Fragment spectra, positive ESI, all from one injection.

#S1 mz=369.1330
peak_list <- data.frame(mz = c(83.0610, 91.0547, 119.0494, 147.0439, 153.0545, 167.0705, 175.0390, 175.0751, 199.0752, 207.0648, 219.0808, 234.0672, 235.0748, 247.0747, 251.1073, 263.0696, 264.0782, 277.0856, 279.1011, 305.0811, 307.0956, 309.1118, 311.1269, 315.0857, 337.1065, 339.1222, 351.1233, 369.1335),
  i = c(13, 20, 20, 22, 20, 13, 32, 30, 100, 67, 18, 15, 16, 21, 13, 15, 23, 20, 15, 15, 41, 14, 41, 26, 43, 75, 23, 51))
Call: The ion is C21H21O6+. CE 27.5.
Peaks: 91.0547 C7H7+; 119.0494 C8H7O+; 147.0439 C9H7O2+; 153.0545 C8H9O3+; 167.0705 C9H11O3+; 175.0390 C10H7O3+; 175.0751 C11H11O2+; 199.0752 C13H11O2+; 207.0648 C11H11O4+; 219.0808 C16H11O+; 234.0672 C16H10O2+•; 235.0748 C16H11O2+; 247.0747 C17H11O2+; 251.1073 C17H15O2+; 264.0782 C17H12O3+•; 277.0856 C18H13O3+; 279.1011 C18H15O3+; 305.0811 C19H13O4+; 309.1118 C19H17O4+; 337.1065 C20H17O5+; 339.1222 C20H19O5+; 351.1233 C21H19O5+; 369.1335 C21H21O6+ precursor

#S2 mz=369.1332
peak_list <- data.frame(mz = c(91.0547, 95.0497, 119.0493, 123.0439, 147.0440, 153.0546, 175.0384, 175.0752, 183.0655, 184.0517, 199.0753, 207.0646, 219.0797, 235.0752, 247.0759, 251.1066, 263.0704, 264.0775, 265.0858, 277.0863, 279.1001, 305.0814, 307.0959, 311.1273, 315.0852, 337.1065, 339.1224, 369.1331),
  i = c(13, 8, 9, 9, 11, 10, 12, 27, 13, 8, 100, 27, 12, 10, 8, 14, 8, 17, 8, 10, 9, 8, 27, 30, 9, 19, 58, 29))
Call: The ion is C21H21O6+. CE 27.5.
Peaks: 91.0547 C7H7+; 95.0497 C6H7O+; 119.0493 C8H7O+; 123.0439 C7H7O2+; 147.0440 C9H7O2+; 153.0546 C8H9O3+; 175.0384 C10H7O3+; 175.0752 C11H11O2+; 183.0655 C9H11O4+; 199.0753 C13H11O2+; 207.0646 C11H11O4+; 235.0752 C16H11O2+; 247.0759 C17H11O2+; 251.1066 C17H15O2+; 263.0704 C17H11O3+; 265.0858 C17H13O3+; 277.0863 C18H13O3+; 305.0814 C19H13O4+; 307.0959 C19H15O4+; 311.1273 C19H19O4+; 337.1065 C20H17O5+; 339.1224 C20H19O5+; 369.1331 C21H21O6+ precursor

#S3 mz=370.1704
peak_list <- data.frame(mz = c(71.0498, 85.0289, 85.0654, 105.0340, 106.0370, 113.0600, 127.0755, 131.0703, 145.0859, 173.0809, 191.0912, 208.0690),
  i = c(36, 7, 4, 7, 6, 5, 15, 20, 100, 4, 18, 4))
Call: Likely formula C14H24O10 ([M+NH4]+, ion C14H28NO10+). Class: Fatty Acyls. CE 27.5.
Peaks: 71.0498 C4H7O+; 85.0289 C4H5O2+; 85.0654 C5H9O+; 105.0340 C7H5O+; 113.0600 C6H9O2+; 127.0755 C7H11O2+; 131.0703 C6H11O3+; 145.0859 C7H13O3+; 191.0912 C8H15O5+

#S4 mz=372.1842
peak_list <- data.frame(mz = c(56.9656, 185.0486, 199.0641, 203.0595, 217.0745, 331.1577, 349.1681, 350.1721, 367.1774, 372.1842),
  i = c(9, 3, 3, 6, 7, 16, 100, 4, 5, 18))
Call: Not annotated. CE 27.5.

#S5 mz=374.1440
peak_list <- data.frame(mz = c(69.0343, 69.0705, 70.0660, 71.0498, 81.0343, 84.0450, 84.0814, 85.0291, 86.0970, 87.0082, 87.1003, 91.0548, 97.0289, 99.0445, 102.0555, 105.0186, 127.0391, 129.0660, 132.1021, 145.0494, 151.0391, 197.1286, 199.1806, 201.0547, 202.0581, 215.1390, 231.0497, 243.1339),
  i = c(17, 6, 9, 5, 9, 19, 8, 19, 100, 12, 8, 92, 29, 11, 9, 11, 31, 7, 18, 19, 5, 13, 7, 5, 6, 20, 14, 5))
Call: The ion is C16H24NO9+. Class: Organooxygen compounds. CE 27.5.
Peaks: 69.0343 C4H5O+; 69.0705 C5H9+; 71.0498 C4H7O+; 81.0343 C5H5O+; 85.0291 C4H5O2+; 87.0082 C3H3O3+; 91.0548 C7H7+; 97.0289 C5H5O2+; 99.0445 C5H7O2+; 105.0186 C3H5O4+; 127.0391 C6H7O3+; 145.0494 C6H9O4+; 151.0391 C8H7O3+; 201.0547 C12H9O3+; 231.0497 C9H11O7+

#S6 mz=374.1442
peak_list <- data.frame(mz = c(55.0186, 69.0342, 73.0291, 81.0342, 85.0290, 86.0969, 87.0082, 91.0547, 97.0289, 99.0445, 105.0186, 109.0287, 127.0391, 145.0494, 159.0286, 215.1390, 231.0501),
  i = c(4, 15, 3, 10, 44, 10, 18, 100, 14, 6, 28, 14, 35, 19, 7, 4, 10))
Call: The ion is C16H24NO9+. Class: Organooxygen compounds. CE 27.5.
Peaks: 69.0342 C4H5O+; 81.0342 C5H5O+; 85.0290 C4H5O2+; 87.0082 C3H3O3+; 91.0547 C7H7+; 97.0289 C5H5O2+; 99.0445 C5H7O2+; 105.0186 C3H5O4+; 109.0287 C6H5O2+; 127.0391 C6H7O3+; 145.0494 C6H9O4+; 159.0286 C6H7O5+; 231.0501 C9H11O7+

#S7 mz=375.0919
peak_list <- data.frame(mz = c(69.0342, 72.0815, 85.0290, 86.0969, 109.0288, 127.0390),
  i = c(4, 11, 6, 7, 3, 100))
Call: Likely formula C15H18O11 ([M+H]+, ion C15H19O11+). CE 27.5.
Structure candidates for C15H18O11 [M+H]+, most likely first: Cc1occc(=O)c1OC1OC(COC(=O)CC(=O)O)C(O)C(O)C1O (in silico) (0.20); not listed (0.80)
Peaks: 85.0290 C4H5O2+; 127.0390 C6H7O3+

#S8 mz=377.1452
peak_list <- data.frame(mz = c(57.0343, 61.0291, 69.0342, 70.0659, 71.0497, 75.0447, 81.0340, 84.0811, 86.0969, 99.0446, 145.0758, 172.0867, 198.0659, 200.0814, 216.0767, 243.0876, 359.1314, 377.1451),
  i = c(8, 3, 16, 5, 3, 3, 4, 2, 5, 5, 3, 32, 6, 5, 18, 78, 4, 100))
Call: [M+H]+, C17H20N4O6, Cc1cc2nc3c(=O)[nH]c(=O)nc-3n(CC(O)C(O)C(O)CO)c2cc1C, Riboflavin [level 2]. (Organoheterocyclic compounds / Pteridines and derivatives). CE 27.5.
Peaks: 57.0343 C3H5O+; 61.0291 C2H5O2+; 69.0342 C4H5O+; 71.0497 C4H7O+; 75.0447 C3H7O2+; 81.0340 C5H5O+; 99.0446 C5H7O2+; 172.0867 C10H10N3+; 198.0659 C11H8N3O+; 200.0814 C11H10N3O+; 216.0767 C11H10N3O2+; 377.1451 C17H21N4O6+ precursor

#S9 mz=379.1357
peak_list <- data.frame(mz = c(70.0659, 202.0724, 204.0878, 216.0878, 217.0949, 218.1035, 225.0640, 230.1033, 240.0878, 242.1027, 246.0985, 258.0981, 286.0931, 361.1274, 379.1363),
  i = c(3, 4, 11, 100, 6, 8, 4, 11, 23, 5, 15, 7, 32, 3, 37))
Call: Likely formula C15H18N6O6 ([M+H]+, ion C15H19N6O6+). CE 27.5.
Structure candidates for C15H18N6O6 [M+H]+, most likely first: COC(=O)NC(C(=O)O)C(O)Cc1c(C)nc2n(C)c3nc[nH]c3c(=O)n12 (in silico) (0.22); not listed (0.78)
Peaks: 242.1027 C11H16NO5+; 286.0931 C13H12N5O3+; 379.1363 C15H19N6O6+ precursor

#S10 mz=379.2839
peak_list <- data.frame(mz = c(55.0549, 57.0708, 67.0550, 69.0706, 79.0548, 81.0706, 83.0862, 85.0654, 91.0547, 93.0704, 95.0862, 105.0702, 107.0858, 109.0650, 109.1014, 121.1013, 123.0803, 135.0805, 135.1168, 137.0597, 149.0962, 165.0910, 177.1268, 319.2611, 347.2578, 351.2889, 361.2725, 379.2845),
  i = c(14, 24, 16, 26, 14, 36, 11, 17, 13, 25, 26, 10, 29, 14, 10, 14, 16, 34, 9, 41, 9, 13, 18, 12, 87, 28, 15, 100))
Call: The ion is C23H39O4+. CE 27.5.
Peaks: 55.0549 C4H7+; 57.0708 C4H9+; 67.0550 C5H7+; 69.0706 C5H9+; 79.0548 C6H7+; 81.0706 C6H9+; 83.0862 C6H11+; 85.0654 C5H9O+; 91.0547 C7H7+; 93.0704 C7H9+; 95.0862 C7H11+; 105.0702 C8H9+; 107.0858 C8H11+; 109.0650 C7H9O+; 109.1014 C8H13+; 121.1013 C9H13+; 123.0803 C8H11O+; 135.0805 C9H11O+; 135.1168 C10H15+; 137.0597 C8H9O2+; 149.0962 C10H13O+; 165.0910 C10H13O2+; 177.1268 C12H17O+; 347.2578 C22H35O3+; 351.2889 C22H39O3+; 379.2845 C23H39O4+ precursor

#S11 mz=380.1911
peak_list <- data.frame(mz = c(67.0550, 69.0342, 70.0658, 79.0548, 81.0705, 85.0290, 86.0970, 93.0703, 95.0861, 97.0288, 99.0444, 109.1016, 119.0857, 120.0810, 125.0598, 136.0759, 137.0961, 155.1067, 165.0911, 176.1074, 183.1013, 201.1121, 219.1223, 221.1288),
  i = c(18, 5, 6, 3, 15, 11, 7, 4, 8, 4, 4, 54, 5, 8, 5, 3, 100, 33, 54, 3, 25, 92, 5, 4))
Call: The ion is C16H30NO9+. CE 27.5.
Peaks: 67.0550 C5H7+; 69.0342 C4H5O+; 81.0705 C6H9+; 85.0290 C4H5O2+; 93.0703 C7H9+; 95.0861 C7H11+; 97.0288 C5H5O2+; 109.1016 C8H13+; 119.0857 C9H11+; 125.0598 C7H9O2+; 137.0961 C9H13O+; 155.1067 C9H15O2+; 165.0911 C10H13O2+; 183.1013 C10H15O3+; 201.1121 C10H17O4+; 219.1223 C10H19O5+

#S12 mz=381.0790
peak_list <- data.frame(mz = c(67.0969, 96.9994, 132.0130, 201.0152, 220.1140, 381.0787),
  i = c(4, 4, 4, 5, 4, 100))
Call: Unknown. CE 27.5.

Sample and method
Organism listed for the study: Opuntia dillenii
Mass spectrometer: Q Exactive
Dataset: Reference metabolome of Opuntia dillenii, several tissues, redundant spectra removed
